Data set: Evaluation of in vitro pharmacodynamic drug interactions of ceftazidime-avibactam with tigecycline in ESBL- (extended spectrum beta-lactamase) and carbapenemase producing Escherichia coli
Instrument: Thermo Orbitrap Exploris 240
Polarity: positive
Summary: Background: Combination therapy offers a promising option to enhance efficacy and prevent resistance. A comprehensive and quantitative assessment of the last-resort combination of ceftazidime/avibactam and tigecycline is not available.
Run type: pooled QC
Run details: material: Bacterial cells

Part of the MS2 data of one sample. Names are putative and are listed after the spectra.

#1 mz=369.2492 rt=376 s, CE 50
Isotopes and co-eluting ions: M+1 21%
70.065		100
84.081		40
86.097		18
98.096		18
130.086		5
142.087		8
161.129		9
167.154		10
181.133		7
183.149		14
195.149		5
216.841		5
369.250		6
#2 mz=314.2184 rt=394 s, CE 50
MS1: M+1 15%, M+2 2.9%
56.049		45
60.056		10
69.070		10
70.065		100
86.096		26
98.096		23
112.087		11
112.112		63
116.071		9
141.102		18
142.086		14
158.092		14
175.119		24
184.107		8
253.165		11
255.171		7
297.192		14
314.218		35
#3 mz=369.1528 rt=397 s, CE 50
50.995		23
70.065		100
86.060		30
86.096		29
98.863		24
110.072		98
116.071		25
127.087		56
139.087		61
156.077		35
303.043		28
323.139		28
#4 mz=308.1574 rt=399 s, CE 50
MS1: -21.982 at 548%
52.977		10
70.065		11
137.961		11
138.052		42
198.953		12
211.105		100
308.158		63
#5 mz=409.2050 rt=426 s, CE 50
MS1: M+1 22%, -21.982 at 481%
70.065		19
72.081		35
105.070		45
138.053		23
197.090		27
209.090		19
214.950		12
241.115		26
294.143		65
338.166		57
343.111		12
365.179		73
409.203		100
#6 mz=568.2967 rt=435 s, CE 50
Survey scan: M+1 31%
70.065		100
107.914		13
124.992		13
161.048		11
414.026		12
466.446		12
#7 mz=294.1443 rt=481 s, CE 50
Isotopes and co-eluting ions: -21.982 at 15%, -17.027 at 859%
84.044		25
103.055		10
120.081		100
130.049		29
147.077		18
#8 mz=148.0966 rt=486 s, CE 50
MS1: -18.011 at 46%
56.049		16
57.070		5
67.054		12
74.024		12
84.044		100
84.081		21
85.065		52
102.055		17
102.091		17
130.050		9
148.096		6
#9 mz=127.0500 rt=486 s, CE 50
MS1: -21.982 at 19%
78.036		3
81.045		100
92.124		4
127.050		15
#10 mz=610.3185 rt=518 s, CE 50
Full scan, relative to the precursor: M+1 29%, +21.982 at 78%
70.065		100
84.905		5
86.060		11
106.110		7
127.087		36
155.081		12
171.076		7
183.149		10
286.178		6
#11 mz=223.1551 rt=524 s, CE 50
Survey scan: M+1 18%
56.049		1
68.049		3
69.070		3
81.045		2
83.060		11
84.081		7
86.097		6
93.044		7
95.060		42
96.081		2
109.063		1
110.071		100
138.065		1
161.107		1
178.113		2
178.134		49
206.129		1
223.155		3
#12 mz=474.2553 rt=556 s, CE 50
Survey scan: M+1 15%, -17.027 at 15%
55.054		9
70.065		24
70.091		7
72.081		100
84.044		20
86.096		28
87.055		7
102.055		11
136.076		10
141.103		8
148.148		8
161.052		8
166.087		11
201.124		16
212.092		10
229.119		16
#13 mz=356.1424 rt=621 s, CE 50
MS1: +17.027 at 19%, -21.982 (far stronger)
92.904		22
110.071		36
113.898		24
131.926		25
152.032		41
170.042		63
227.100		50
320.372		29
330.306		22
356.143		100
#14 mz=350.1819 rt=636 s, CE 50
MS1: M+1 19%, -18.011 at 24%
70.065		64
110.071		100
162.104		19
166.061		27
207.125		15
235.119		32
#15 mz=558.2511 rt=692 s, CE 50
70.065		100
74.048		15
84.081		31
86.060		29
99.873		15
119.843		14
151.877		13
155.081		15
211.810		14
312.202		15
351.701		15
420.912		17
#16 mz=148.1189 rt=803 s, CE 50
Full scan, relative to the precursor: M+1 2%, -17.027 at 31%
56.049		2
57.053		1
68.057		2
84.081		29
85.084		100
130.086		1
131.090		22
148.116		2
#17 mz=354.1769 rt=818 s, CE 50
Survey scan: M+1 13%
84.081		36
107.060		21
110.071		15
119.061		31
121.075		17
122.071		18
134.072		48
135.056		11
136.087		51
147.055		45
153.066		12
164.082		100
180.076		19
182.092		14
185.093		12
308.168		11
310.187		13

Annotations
1 (369.2492): Ion formula probably C18H33N4O4+.
Fragment ions: m/z 70.065 C4H8N+ | m/z 84.081 C5H10N+ | m/z 86.097 C5H12N+ | m/z 98.096 C6H12N+ | m/z 130.086 C6H12NO2+ | m/z 142.087 C7H12NO2+ | m/z 161.129 C7H17N2O2+ | m/z 167.154 C10H19N2+ | m/z 181.133 C10H17N2O+ (C8H16N2O3 lost) | m/z 183.149 C10H19N2O+ (C8H14N2O3 lost) | m/z 195.149 C11H19N2O+ (C7H14N2O3 lost) | m/z 369.250 C18H33N4O4+ precursor
2 (314.2184): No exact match. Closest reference: isoleucylarginine, CCC(C)C(N)C(=O)NC(CCCN=C(N)N)C(=O)O ([M+H]+ 288.2030), shifted by +26.0157 (+C2H2). (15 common, 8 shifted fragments) Formula C14H27N5O3, [M+H]+. The scaffold is a hypothesis.
Fragment ions: m/z 69.070 C5H9+ | m/z 70.065 C4H8N+ | m/z 86.096 C5H12N+ | m/z 98.096 C6H12N+ | m/z 112.087 C5H10N3+ | m/z 112.112 C7H14N+ | m/z 116.071 C5H10NO2+ (C9H18N4O lost) | m/z 141.102 C7H13N2O+ (C7H15N3O2 lost) | m/z 142.086 C7H12NO2+ (C7H16N4O lost) | m/z 158.092 C6H12N3O2+ (C8H16N2O lost) | m/z 175.119 C6H15N4O2+ (C8H13NO lost) | m/z 184.107 C8H14N3O2+ (C6H14N2O lost) | m/z 253.165 C12H21N4O2+ (C2H7NO lost) | m/z 255.171 C13H23N2O3+ (CH5N3 lost) | m/z 314.218 C14H28N5O3+ precursor
3 (369.1528): Likely formula C14H26N4O5 ([M+K]+, ion C14H26KN4O5+). This ion alone may not settle the call.
Fragment ions: m/z 70.065 C4H8N+ | m/z 86.060 C4H8NO+ | m/z 86.096 C5H12N+ | m/z 110.072 C5H8N3+ | m/z 116.071 C5H10NO2+ | m/z 127.087 C6H11N2O+ | m/z 139.087 C7H11N2O+ | m/z 156.077 C6H10N3O2+
4 (308.1574): Likely formula C13H23N3O4 ([M+Na]+, ion C13H23N3NaO4+).
Candidates for C13H23N3O4 [M+Na]+, with the chance of each: Val-Ala-Pro, CC(NC(=O)C(N)C(C)C)C(=O)N1CCCC1C(=O)O (0.45) | Ala-Val-Pro, CC(N)C(=O)NC(C(=O)N1CCCC1C(=O)O)C(C)C (0.09) | other (0.46)
Fragment ions: m/z 70.065 C4H8N+ | m/z 138.052 C5H9NNaO2+ (C8H14N2O2 lost) | m/z 211.105 C8H16N2NaO3+ (C5H7NO lost) | m/z 308.158 C13H23N3NaO4+ precursor
5 (409.2050): Likely formula C17H30N4O6 ([M+Na]+, ion C17H30N4NaO6+).
Candidates for C17H30N4O6 [M+Na]+, with the chance of each: CC(NC(=O)C1CCCN1C(=O)C(NC(=O)C(N)C(C)C)C(C)O)C(=O)O (in silico) (0.13) | CC(C)C(NC(=O)C(N)C(C)O)C(=O)N1CCCC1C(=O)N(C)CC(=O)O (0.07) | other (0.80)
Fragment ions: m/z 70.065 C4H8N+ | m/z 72.081 C4H10N+ | m/z 105.070 C8H9+ | m/z 138.053 C5H9NNaO2+ | m/z 197.090 C7H14N2NaO3+ | m/z 209.090 C8H14N2NaO3+ | m/z 241.115 C9H18N2NaO4+ (C8H12N2O2 lost) | m/z 294.143 C12H21N3NaO4+ (C5H9NO2 lost) | m/z 365.179 C15H26N4NaO5+ (C2H4O lost) | m/z 409.203 C17H30N4NaO6+ precursor
6 (568.2967): No annotation.
7 (294.1443): Likely formula C14H19N3O4 ([M+H]+, ion C14H20N3O4+). Likely class: Carboxylic acids and derivatives.
Candidates for C14H19N3O4 [M+H]+, with the chance of each: Phe-Gln, NC(=O)CCC(NC(=O)C(N)Cc1ccccc1)C(=O)O (0.35) | other (0.65)
Fragment ions: m/z 84.044 C4H6NO+ | m/z 103.055 C8H7+ (C6H13N3O4 lost) | m/z 120.081 C8H10N+ (C6H10N2O4 lost) | m/z 130.049 C5H8NO3+ (C9H12N2O lost) | m/z 147.077 C5H11N2O3+ (C9H9NO lost)
8 (148.0966): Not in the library, but it fragments like 3-hydroxypropionyl lysine (NCCCCC(NC(=O)CCO)C(=O)O) offset by -71.0371 = -C3H5NO. 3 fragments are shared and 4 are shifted. So [M+H]+ of C6H13NO3. The scaffold is a hypothesis.
Fragment ions: m/z 56.049 C3H6N+ (C3H8O3 lost) | m/z 84.044 C4H6NO+ (C2H8O2 lost) | m/z 84.081 C5H10N+ (CH2O2 + H2O lost) | m/z 85.065 C5H9O+ (CH5NO2 lost) | m/z 102.055 C4H8NO2+ (C2H6O lost) | m/z 102.091 C5H12NO+ (CH2O2 lost) | m/z 148.096 C6H14NO3+ precursor
9 (127.0500): Likely formula C5H6N2O2 ([M+H]+, ion C5H7N2O2+).
Candidates for C5H6N2O2 [M+H]+, with the chance of each: 4-imidazoleacetic acid, O=C(O)Cc1cnc[nH]1 (0.37) | 1-Imidazoleacetic acid, O=C(O)Cn1ccnc1 (0.13) | other (0.50)
Fragment ions: m/z 81.045 C4H5N2+ (CH2O2 lost) | m/z 127.050 C5H7N2O2+ precursor
10 (610.3185): Composition C27H44N7O9+; not identified further.
Fragment ions: m/z 70.065 C4H8N+ | m/z 86.060 C4H8NO+ | m/z 127.087 C6H11N2O+ | m/z 155.081 C7H11N2O2+ | m/z 171.076 C7H11N2O3+ | m/z 183.149 C10H19N2O+
11 (223.1551): Composition C11H19N4O+; not identified further.
Fragment ions: m/z 83.060 C4H7N2+ (C7H12N2O lost) | m/z 84.081 C5H10N+ (C6H9N3O lost) | m/z 86.097 C5H12N+ (C6H7N3O lost) | m/z 93.044 C5H5N2+ (C6H14N2O lost) | m/z 95.060 C5H7N2+ (C6H12N2O lost) | m/z 110.071 C5H8N3+ (C6H11NO lost) | m/z 178.134 C10H16N3+ (CH3NO lost) | m/z 223.155 C11H19N4O+ precursor
12 (474.2553): Composition C20H36N5O8+; not identified further.
Fragment ions: m/z 55.054 C4H7+ | m/z 70.065 C4H8N+ | m/z 72.081 C4H10N+ | m/z 84.044 C4H6NO+ | m/z 86.096 C5H12N+ | m/z 87.055 C3H7N2O+ | m/z 102.055 C4H8NO2+ | m/z 136.076 C8H10NO+ | m/z 166.087 C9H12NO2+ | m/z 201.124 C9H17N2O3+ | m/z 229.119 C10H17N2O4+
13 (356.1424): Likely formula C13H23N3O7 ([M+Na]+, ion C13H23N3NaO7+).
Fragment ions: m/z 110.071 C5H8N3+ | m/z 152.032 C5H7NNaO3+ | m/z 170.042 C5H9NNaO4+ (C8H14N2O3 lost) | m/z 227.100 C8H16N2NaO4+ (C5H7NO3 lost) | m/z 356.143 C13H23N3NaO7+ precursor
14 (350.1819): Likely formula C16H23N5O4 ([M+H]+, ion C16H24N5O4+). Likely class: Polypeptides.
Candidates for C16H23N5O4 [M+H]+, with the chance of each: O=C(NC(Cc1cnc[nH]1)C(=O)N1CCCC1C(=O)O)C1CCCN1 (0.46) | NC(Cc1cnc[nH]1)C(=O)N1CCCC1C(=O)N1CCCC1C(=O)O (0.22) | other (0.32)
Fragment ions: m/z 70.065 C4H8N+ | m/z 110.071 C5H8N3+ | m/z 162.104 C11H14O+• | m/z 166.061 C7H8N3O2+ (C9H16N2O2 lost) | m/z 207.125 C12H17NO2+• | m/z 235.119 C11H15N4O2+ (C5H9NO2 lost)
15 (558.2511): Composition C22H36N7O10+; not identified further. This ion alone may not settle the call.
Fragment ions: m/z 70.065 C4H8N+ | m/z 84.081 C5H10N+ | m/z 86.060 C4H8NO+ | m/z 155.081 C7H11N2O2+
16 (148.1189): Not annotated.
17 (354.1769): Likely formula C15H23N5O5 ([M+H]+, ion C15H24N5O5+).
Fragment ions: m/z 84.081 C5H10N+ | m/z 107.060 C6H7N2+ | m/z 110.071 C5H8N3+ | m/z 119.061 C7H7N2+ | m/z 121.075 C7H9N2+ | m/z 122.071 C6H8N3+ | m/z 134.072 C7H8N3+ | m/z 135.056 C7H7N2O+ | m/z 136.087 C7H10N3+ | m/z 147.055 C8H7N2O+ | m/z 153.066 C7H9N2O2+ | m/z 164.082 C8H10N3O+ (C7H14N2O4 lost) | m/z 180.076 C8H10N3O2+ (C7H14N2O3 lost) | m/z 182.092 C8H12N3O2+ (C7H12N2O3 lost) | m/z 185.093 C8H13N2O3+ (C7H11N3O2 lost) | m/z 310.187 C14H24N5O3+ (CO2 lost)
